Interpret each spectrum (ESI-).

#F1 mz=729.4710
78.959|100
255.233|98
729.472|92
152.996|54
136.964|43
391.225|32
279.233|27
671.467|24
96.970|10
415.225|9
C39H70O10P-; most likely C39H71O10P as [M-H]-. No structure assigned. Likely class: Glycerophospholipids.
Structure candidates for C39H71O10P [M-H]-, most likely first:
  CCCCCC=CCC=CCCCCCCCC(=O)OC(COC(=O)CCCCCCCCCCCCCCC)COP(=O)(O)OCC(=O)O (in silico), p=20%
  other, p=80%
Peaks:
  m/z 729.472 C39H70O10P- (precursor)
  m/z 671.467 C37H68O8P- loss of C2H2O2
  m/z 415.225 C21H36O6P-
  m/z 391.225 C19H36O6P-
  m/z 279.233 C18H31O2-
  m/z 255.233 C16H31O2-
  m/z 152.996 C3H6O5P-
  m/z 136.964 C2H2O5P-
  m/z 96.970 H2O4P-
  m/z 78.959 O3P-

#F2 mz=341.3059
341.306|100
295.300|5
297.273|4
Ion formula C21H41O3-; adduct and structure open. Likely class: Fatty Acyls.
Peaks:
  m/z 341.306 C21H41O3- (precursor)
  m/z 295.300 C20H39O- loss of CH2O2

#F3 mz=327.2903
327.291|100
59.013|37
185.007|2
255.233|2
Ion formula C20H39O3-; adduct and structure open.
Peaks:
  m/z 327.291 C20H39O3- (precursor)
  m/z 255.233 C16H31O2- loss of C4H8O
  m/z 59.013 C2H3O2-

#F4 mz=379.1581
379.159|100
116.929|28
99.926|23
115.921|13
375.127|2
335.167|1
Unknown.

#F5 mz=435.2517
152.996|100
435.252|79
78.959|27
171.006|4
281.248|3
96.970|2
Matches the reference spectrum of LPA 18:1: C21H41O7P, ion [M-H]-. Belongs to lysophosphatidic acid.
Peaks:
  m/z 435.252 C21H40O7P- (precursor)
  m/z 281.248 C18H33O2-
  m/z 171.006 C3H8O6P-
  m/z 152.996 C3H6O5P-
  m/z 96.970 H2O4P-
  m/z 78.959 O3P-

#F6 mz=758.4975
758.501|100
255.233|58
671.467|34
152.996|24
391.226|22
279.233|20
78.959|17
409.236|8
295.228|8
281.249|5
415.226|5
Fragments are those of a phosphatidylserine. Mass fits PS 16:0_18:2, C40H74NO10P, as [M-H]-.
Peaks:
  m/z 758.501 C40H73NO10P- (precursor)
  m/z 671.467 C37H68O8P- loss of C3H5NO2
  m/z 415.226 C21H36O6P-
  m/z 409.236 C19H38O7P-
  m/z 391.226 C19H36O6P-
  m/z 295.228 C18H31O3-
  m/z 281.249 C18H33O2-
  m/z 279.233 C18H31O2-
  m/z 255.233 C16H31O2-
  m/z 152.996 C3H6O5P-
  m/z 78.959 O3P-

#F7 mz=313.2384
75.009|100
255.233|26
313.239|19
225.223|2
C18H33O4-; most likely C18H34O4 as [M-H]-. No structure assigned.
Structure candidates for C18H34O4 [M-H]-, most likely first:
  2-hexadecanoyloxyacetic acid, CCCCCCCCCCCCCCCC(=O)OCC(=O)O, p=15%
  other, p=85%
Peaks:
  m/z 313.239 C18H33O4- (precursor)
  m/z 255.233 C16H31O2- loss of C2H2O2
  m/z 75.009 C2H3O3-

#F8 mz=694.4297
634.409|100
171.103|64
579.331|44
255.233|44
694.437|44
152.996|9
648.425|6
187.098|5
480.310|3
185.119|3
Ion formula C34H65NO11P-; adduct and structure open. Likely class: Glycerophospholipids.
Peaks:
  m/z 694.437 C34H65NO11P- (precursor)
  m/z 648.425 C33H63NO9P- loss of CH2O2
  m/z 634.409 C32H61NO9P- loss of C2H4O2
  m/z 579.331 C28H52O10P-
  m/z 255.233 C16H31O2-
  m/z 187.098 C9H15O4-
  m/z 171.103 C9H15O3-
  m/z 152.996 C3H6O5P-

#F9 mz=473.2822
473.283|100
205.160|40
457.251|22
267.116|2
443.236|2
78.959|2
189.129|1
C28H42O4P-; most likely C28H43O4P as [M-H]-. No structure assigned.
Structure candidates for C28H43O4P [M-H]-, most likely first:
  bis(2,4-ditert-butylphenyl) hydrogen phosphate, CC(C)(C)c1ccc(OP(=O)(O)Oc2ccc(C(C)(C)C)cc2C(C)(C)C)c(C(C)(C)C)c1, p=44%
  bis(3,5-ditert-butyl-4-hydroxyphenyl)phosphinic acid, CC(C)(C)c1cc(P(=O)(O)c2cc(C(C)(C)C)c(O)c(C(C)(C)C)c2)cc(C(C)(C)C)c1O, p=11%
  bis(3,5-ditert-butylphenyl) hydrogen phosphate, CC(C)(C)c1cc(OP(=O)(O)Oc2cc(C(C)(C)C)cc(C(C)(C)C)c2)cc(C(C)(C)C)c1, p=4%
  other, p=41%
Peaks:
  m/z 473.283 C28H42O4P- (precursor)
  m/z 457.251 C27H38O4P- loss of CH4
  m/z 267.116 C14H20O3P-
  m/z 205.160 C14H21O-

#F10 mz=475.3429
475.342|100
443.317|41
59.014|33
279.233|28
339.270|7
Ion formula C29H47O5-; adduct and structure open.
Peaks:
  m/z 475.342 C29H47O5- (precursor)
  m/z 443.317 C28H43O4- loss of CH4O
  m/z 339.270 C24H35O-
  m/z 279.233 C18H31O2-
  m/z 59.014 C2H3O2-

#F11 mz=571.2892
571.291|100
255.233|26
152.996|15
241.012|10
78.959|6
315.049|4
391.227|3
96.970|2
lysophosphatidylinositol; LPI 16:0; C25H49O12P; [M-H]-.
Peaks:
  m/z 571.291 C25H48O12P- (precursor)
  m/z 391.227 C19H36O6P-
  m/z 315.049 C9H16O10P-
  m/z 255.233 C16H31O2-
  m/z 241.012 C6H10O8P-
  m/z 152.996 C3H6O5P-
  m/z 96.970 H2O4P-
  m/z 78.959 O3P-

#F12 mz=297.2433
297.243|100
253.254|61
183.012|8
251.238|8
Ion formula C18H33O3-; adduct and structure open. Likely class: Fatty Acyls.
Peaks:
  m/z 297.243 C18H33O3- (precursor)
  m/z 253.254 C17H33O- loss of CO2
  m/z 251.238 C17H31O- loss of CH2O2

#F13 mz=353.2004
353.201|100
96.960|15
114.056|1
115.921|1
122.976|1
C16H33O6S-; most likely C16H34O6S as [M-H]-. No structure assigned. Likely class: Organic sulfuric acids and derivatives.
Peaks:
  m/z 353.201 C16H33O6S- (precursor)
  m/z 122.976 C2H3O4S-
  m/z 96.960 HO4S-

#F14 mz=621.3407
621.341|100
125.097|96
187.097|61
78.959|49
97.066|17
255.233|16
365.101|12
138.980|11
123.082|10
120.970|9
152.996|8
C30H54O11P-; most likely C30H55O11P as [M-H]-. No structure assigned. Likely class: Glycerophospholipids.
Peaks:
  m/z 621.341 C30H54O11P- (precursor)
  m/z 365.101 C14H22O9P-
  m/z 255.233 C16H31O2-
  m/z 187.097 C9H15O4-
  m/z 152.996 C3H6O5P-
  m/z 138.980 C2H4O5P-
  m/z 125.097 C8H13O-
  m/z 123.082 C8H11O-
  m/z 120.970 C2H2O4P-
  m/z 97.066 C6H9O-
  m/z 78.959 O3P-

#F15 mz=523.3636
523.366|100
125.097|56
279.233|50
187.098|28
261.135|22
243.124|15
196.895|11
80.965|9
Ion formula C30H51O7-; adduct and structure open. Likely class: Glycerolipids.
Peaks:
  m/z 523.366 C30H51O7- (precursor)
  m/z 279.233 C18H31O2-
  m/z 261.135 C12H21O6-
  m/z 243.124 C12H19O5-
  m/z 187.098 C9H15O4-
  m/z 125.097 C8H13O-

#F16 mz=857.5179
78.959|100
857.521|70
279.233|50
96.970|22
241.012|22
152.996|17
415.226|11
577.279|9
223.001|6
Head-group and chain ions give phosphatidylinositol: PI 18:2_18:2, C45H79O13P, [M-H]-.
Peaks:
  m/z 857.521 C45H78O13P- (precursor)
  m/z 577.279 C27H46O11P-
  m/z 415.226 C21H36O6P-
  m/z 279.233 C18H31O2-
  m/z 241.012 C6H10O8P-
  m/z 223.001 C6H8O7P-
  m/z 152.996 C3H6O5P-
  m/z 96.970 H2O4P-
  m/z 78.959 O3P-

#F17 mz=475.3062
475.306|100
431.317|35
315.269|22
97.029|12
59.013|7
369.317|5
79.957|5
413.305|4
Ion formula C28H43O6-; adduct and structure open.
Peaks:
  m/z 475.306 C28H43O6- (precursor)
  m/z 431.317 C27H43O4- loss of CO2
  m/z 369.317 C26H41O-
  m/z 315.269 C22H35O-
  m/z 97.029 C5H5O2-
  m/z 59.013 C2H3O2-

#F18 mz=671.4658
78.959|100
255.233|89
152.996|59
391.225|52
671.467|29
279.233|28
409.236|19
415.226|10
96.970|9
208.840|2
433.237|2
Level 3: PA 16:0_18:2 | C37H69O8P | [M-H]-.
Peaks:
  m/z 671.467 C37H68O8P- (precursor)
  m/z 415.226 C21H36O6P-
  m/z 409.236 C19H38O7P-
  m/z 391.225 C19H36O6P-
  m/z 279.233 C18H31O2-
  m/z 255.233 C16H31O2-
  m/z 152.996 C3H6O5P-
  m/z 96.970 H2O4P-
  m/z 78.959 O3P-

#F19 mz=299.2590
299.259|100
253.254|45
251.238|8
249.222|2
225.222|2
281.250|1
Ion formula C18H35O3-; adduct and structure open. Likely class: Fatty Acyls.
Peaks:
  m/z 299.259 C18H35O3- (precursor)
  m/z 253.254 C17H33O- loss of CH2O2
  m/z 251.238 C17H31O- loss of CH4O2

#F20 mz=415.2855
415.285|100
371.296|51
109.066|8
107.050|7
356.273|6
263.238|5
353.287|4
C26H39O4-; most likely C26H40O4 as [M-H]-. No structure assigned.
Peaks:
  m/z 415.285 C26H39O4- (precursor)
  m/z 371.296 C25H39O2- loss of CO2
  m/z 356.273 C24H36O2-•
  m/z 263.238 C18H31O-
  m/z 109.066 C7H9O-
  m/z 107.050 C7H7O-
